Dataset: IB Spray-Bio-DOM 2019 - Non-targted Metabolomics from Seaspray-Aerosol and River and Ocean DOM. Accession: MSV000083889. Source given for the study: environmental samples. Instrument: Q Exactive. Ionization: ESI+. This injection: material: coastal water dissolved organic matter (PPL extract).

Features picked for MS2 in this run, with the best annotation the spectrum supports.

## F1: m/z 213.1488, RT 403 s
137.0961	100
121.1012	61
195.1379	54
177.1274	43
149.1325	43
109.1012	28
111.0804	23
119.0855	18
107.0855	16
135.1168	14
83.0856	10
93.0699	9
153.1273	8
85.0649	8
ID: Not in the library, but it fragments like Loliolide (CC1(C)CC(O)CC2(C)OC(=O)C=C12) offset by +16.0313 = +CH4. Formula C12H20O3, [M+H]+. The link is tentative.
Assigned peaks: m/z 93.0699 C7H9+ | m/z 107.0855 C8H11+ | m/z 109.1012 C8H13+ | m/z 111.0804 C7H11O+ | m/z 119.0855 C9H11+ (loss of C3H10O3) | m/z 121.1012 C9H13+ (loss of C3H8O3) | m/z 135.1168 C10H15+ (loss of C2H6O3) | m/z 137.0961 C9H13O+ (loss of C3H8O2) | m/z 149.1325 C11H17+ (loss of CH2O2 + H2O) | m/z 153.1273 C10H17O+ (loss of C2H4O2) | m/z 177.1274 C12H17O+ (loss of 2 H2O) | m/z 195.1379 C12H19O2+ (loss of H2O)

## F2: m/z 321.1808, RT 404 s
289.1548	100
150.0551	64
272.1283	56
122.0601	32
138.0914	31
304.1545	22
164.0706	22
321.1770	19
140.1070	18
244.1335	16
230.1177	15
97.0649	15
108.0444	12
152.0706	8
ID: Composition C17H25N2O4+; not identified further.
Assigned peaks: m/z 97.0649 C6H9O+ | m/z 108.0444 C6H6NO+ | m/z 122.0601 C7H8NO+ | m/z 138.0914 C8H12NO+ | m/z 140.1070 C8H14NO+ | m/z 150.0551 C8H8NO2+ | m/z 152.0706 C8H10NO2+ | m/z 164.0706 C9H10NO2+ | m/z 230.1177 C14H16NO2+ (loss of C3H9NO2) | m/z 244.1335 C15H18NO2+ (loss of C2H7NO2) | m/z 272.1283 C16H18NO3+ (loss of CH7NO) | m/z 289.1548 C16H21N2O3+ (loss of CH4O) | m/z 304.1545 C17H22NO4+ (loss of NH3)

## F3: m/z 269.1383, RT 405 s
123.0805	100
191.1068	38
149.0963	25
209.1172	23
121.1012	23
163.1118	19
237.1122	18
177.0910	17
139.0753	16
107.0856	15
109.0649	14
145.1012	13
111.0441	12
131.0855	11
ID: Composition C14H21O5+; not identified further.
Assigned peaks: m/z 107.0856 C8H11+ | m/z 109.0649 C7H9O+ | m/z 111.0441 C6H7O2+ | m/z 121.1012 C9H13+ | m/z 123.0805 C8H11O+ | m/z 131.0855 C10H11+ | m/z 139.0753 C8H11O2+ | m/z 145.1012 C11H13+ | m/z 149.0963 C10H13O+ | m/z 163.1118 C11H15O+ | m/z 177.0910 C11H13O2+ (loss of C3H8O3) | m/z 191.1068 C12H15O2+ (loss of C2H6O3) | m/z 209.1172 C12H17O3+ (loss of C2H4O2) | m/z 237.1122 C13H17O4+ (loss of CH4O)

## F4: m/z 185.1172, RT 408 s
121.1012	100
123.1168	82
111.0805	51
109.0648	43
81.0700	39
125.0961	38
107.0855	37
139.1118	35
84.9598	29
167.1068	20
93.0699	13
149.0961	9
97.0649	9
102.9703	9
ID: Likely formula C10H16O3 ([M+H]+, ion C10H17O3+).
Assigned peaks: m/z 81.0700 C6H9+ | m/z 93.0699 C7H9+ (loss of C3H8O3) | m/z 97.0649 C6H9O+ (loss of C4H8O2) | m/z 107.0855 C8H11+ (loss of C2H6O3) | m/z 109.0648 C7H9O+ (loss of C3H8O2) | m/z 111.0805 C7H11O+ (loss of C3H6O2) | m/z 121.1012 C9H13+ (loss of CH2O2 + H2O) | m/z 123.1168 C9H15+ (loss of CH2O3) | m/z 125.0961 C8H13O+ (loss of C2H4O2) | m/z 139.1118 C9H15O+ (loss of CH2O2) | m/z 149.0961 C10H13O+ (loss of 2 H2O) | m/z 167.1068 C10H15O2+ (loss of H2O)

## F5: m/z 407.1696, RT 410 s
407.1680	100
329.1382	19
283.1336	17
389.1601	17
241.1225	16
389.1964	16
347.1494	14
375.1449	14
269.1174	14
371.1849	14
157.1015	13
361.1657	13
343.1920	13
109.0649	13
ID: Likely formula C21H26O8 ([M+H]+, ion C21H27O8+).
Assigned peaks: m/z 109.0649 C7H9O+ | m/z 157.1015 C12H13+ | m/z 241.1225 C16H17O2+ | m/z 269.1174 C17H17O3+ | m/z 283.1336 C18H19O3+ | m/z 329.1382 C19H21O5+ (loss of C2H6O3) | m/z 347.1494 C19H23O6+ (loss of C2H4O2) | m/z 361.1657 C20H25O6+ (loss of CH2O2) | m/z 375.1449 C20H23O7+ (loss of CH4O) | m/z 389.1601 C21H25O7+ (loss of H2O) | m/z 407.1680 precursor

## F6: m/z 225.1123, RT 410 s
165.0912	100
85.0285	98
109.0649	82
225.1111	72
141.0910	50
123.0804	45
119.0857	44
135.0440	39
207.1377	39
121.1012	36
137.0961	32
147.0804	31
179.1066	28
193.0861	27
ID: Likely formula C12H16O4 ([M+H]+, ion C12H17O4+).
Assigned peaks: m/z 85.0285 C4H5O2+ | m/z 109.0649 C7H9O+ | m/z 119.0857 C9H11+ | m/z 121.1012 C9H13+ | m/z 123.0804 C8H11O+ | m/z 135.0440 C8H7O2+ (loss of C4H10O2) | m/z 137.0961 C9H13O+ (loss of C3H4O3) | m/z 141.0910 C8H13O2+ (loss of C4H4O2) | m/z 147.0804 C10H11O+ (loss of C2H6O3) | m/z 165.0912 C10H13O2+ (loss of C2H4O2) | m/z 179.1066 C11H15O2+ (loss of CH2O2) | m/z 193.0861 C11H13O3+ (loss of CH4O) | m/z 225.1111 precursor

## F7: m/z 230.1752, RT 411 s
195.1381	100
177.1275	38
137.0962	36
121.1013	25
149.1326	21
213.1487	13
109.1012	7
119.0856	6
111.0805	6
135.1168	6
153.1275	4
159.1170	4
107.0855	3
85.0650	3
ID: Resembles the [M+NH4]+ spectrum of 2-((1S)-1-Hydroxypentyl)-4-methoxy-2,3-dihydropyran-6-one (CCCCC(O)C1CC(OC)=CC(=O)O1, m/z 232.1543); the precursor differs by +CH2 -O. Likely C12H20O3, observed as [M+NH4]+. The link is tentative.
Assigned peaks: m/z 85.0650 C5H9O+ | m/z 107.0855 C8H11+ | m/z 109.1012 C8H13+ | m/z 111.0805 C7H11O+ | m/z 119.0856 C9H11+ | m/z 121.1013 C9H13+ | m/z 135.1168 C10H15+ (loss of C2H9NO3) | m/z 137.0962 C9H13O+ (loss of C3H11NO2) | m/z 149.1326 C11H17+ (loss of CH7NO3) | m/z 153.1275 C10H17O+ (loss of C2H7NO2) | m/z 177.1275 C12H17O+ (loss of 2 H2O + NH3) | m/z 195.1381 C12H19O2+ (loss of H2O + NH3) | m/z 213.1487 C12H21O3+ (loss of NH3)

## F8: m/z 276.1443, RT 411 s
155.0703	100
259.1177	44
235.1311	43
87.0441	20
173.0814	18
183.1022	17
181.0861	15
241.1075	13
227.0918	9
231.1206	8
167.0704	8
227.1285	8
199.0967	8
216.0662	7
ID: Likely formula C12H18O6 ([M+NH4]+, ion C12H22NO6+).
Candidates for C12H18O6 [M+NH4]+, with the chance of each: 4,8,12-trimethyl-1,5,9-trioxacyclododecane-2,6,10-trione, CC1CC(=O)OC(C)CC(=O)OC(C)CC(=O)O1 17% | CC(=O)C1(C)CC2(O)OC(C)(C(C)=O)OC2(C)O1 10% | 3,8,12-trimethyl-1,5,9-trioxacyclododecane-2,6,10-trione, CC1CC(=O)OCC(C)C(=O)OC(C)CC(=O)O1 8% | not listed 65%
Assigned peaks: m/z 87.0441 C4H7O2+ | m/z 155.0703 C8H11O3+ | m/z 167.0704 C9H11O3+ | m/z 173.0814 C8H13O4+ | m/z 181.0861 C10H13O3+ (loss of C2H9NO3) | m/z 183.1022 C10H15O3+ (loss of C2H7NO3) | m/z 199.0967 C10H15O4+ (loss of C2H7NO2) | m/z 227.0918 C11H15O5+ (loss of CH7NO) | m/z 241.1075 C12H17O5+ (loss of H2O + NH3) | m/z 259.1177 C12H19O6+ (loss of NH3)

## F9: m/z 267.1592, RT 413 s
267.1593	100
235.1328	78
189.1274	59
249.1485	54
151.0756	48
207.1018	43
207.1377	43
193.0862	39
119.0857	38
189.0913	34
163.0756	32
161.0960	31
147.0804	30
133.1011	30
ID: Composition C15H23O4+; not identified further.
Assigned peaks: m/z 119.0857 C9H11+ | m/z 133.1011 C10H13+ | m/z 147.0804 C10H11O+ | m/z 151.0756 C9H11O2+ | m/z 161.0960 C11H13O+ | m/z 163.0756 C10H11O2+ | m/z 189.0913 C12H13O2+ (loss of C3H10O2) | m/z 189.1274 C13H17O+ (loss of C2H6O3) | m/z 193.0862 C11H13O3+ (loss of C4H10O) | m/z 207.1018 C12H15O3+ (loss of C3H8O) | m/z 207.1377 C13H19O2+ (loss of C2H4O2) | m/z 235.1328 C14H19O3+ (loss of CH4O) | m/z 249.1485 C15H21O3+ (loss of H2O) | m/z 267.1593 precursor

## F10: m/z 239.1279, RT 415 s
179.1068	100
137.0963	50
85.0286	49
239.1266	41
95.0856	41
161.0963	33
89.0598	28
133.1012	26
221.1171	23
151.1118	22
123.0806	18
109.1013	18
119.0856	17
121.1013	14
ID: Likely formula C13H18O4 ([M+H]+, ion C13H19O4+).
Assigned peaks: m/z 85.0286 C4H5O2+ | m/z 89.0598 C4H9O2+ | m/z 95.0856 C7H11+ | m/z 109.1013 C8H13+ | m/z 119.0856 C9H11+ | m/z 121.1013 C9H13+ | m/z 123.0806 C8H11O+ | m/z 133.1012 C10H13+ | m/z 137.0963 C9H13O+ | m/z 151.1118 C10H15O+ (loss of C3H4O3) | m/z 161.0963 C11H13O+ (loss of C2H6O3) | m/z 179.1068 C11H15O2+ (loss of C2H4O2) | m/z 221.1171 C13H17O3+ (loss of H2O) | m/z 239.1266 precursor

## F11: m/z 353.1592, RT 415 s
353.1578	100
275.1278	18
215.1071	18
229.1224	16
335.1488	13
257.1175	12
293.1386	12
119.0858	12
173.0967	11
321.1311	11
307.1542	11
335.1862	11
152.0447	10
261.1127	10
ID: Likely formula C18H24O7 ([M+H]+, ion C18H25O7+).
Assigned peaks: m/z 119.0858 C9H11+ | m/z 173.0967 C12H13O+ | m/z 215.1071 C14H15O2+ | m/z 229.1224 C15H17O2+ | m/z 257.1175 C16H17O3+ (loss of C2H8O4) | m/z 261.1127 C15H17O4+ (loss of C3H8O3) | m/z 275.1278 C16H19O4+ (loss of C2H6O3) | m/z 293.1386 C16H21O5+ (loss of C2H4O2) | m/z 307.1542 C17H23O5+ (loss of CH2O2) | m/z 335.1488 C18H23O6+ (loss of H2O) | m/z 353.1578 precursor

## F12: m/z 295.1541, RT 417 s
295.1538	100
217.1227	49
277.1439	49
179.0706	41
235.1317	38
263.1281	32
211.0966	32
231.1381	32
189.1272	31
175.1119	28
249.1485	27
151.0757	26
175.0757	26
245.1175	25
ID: Likely formula C16H22O5 ([M+H]+, ion C16H23O5+).
Assigned peaks: m/z 151.0757 C9H11O2+ | m/z 175.0757 C11H11O2+ | m/z 175.1119 C12H15O+ | m/z 179.0706 C10H11O3+ | m/z 189.1272 C13H17O+ | m/z 211.0966 C11H15O4+ (loss of C5H8O) | m/z 217.1227 C14H17O2+ (loss of C2H6O3) | m/z 231.1381 C15H19O2+ (loss of CH2O2 + H2O) | m/z 245.1175 C15H17O3+ (loss of CH6O2) | m/z 249.1485 C15H21O3+ (loss of CH2O2) | m/z 263.1281 C15H19O4+ (loss of CH4O) | m/z 277.1439 C16H21O4+ (loss of H2O) | m/z 295.1538 precursor
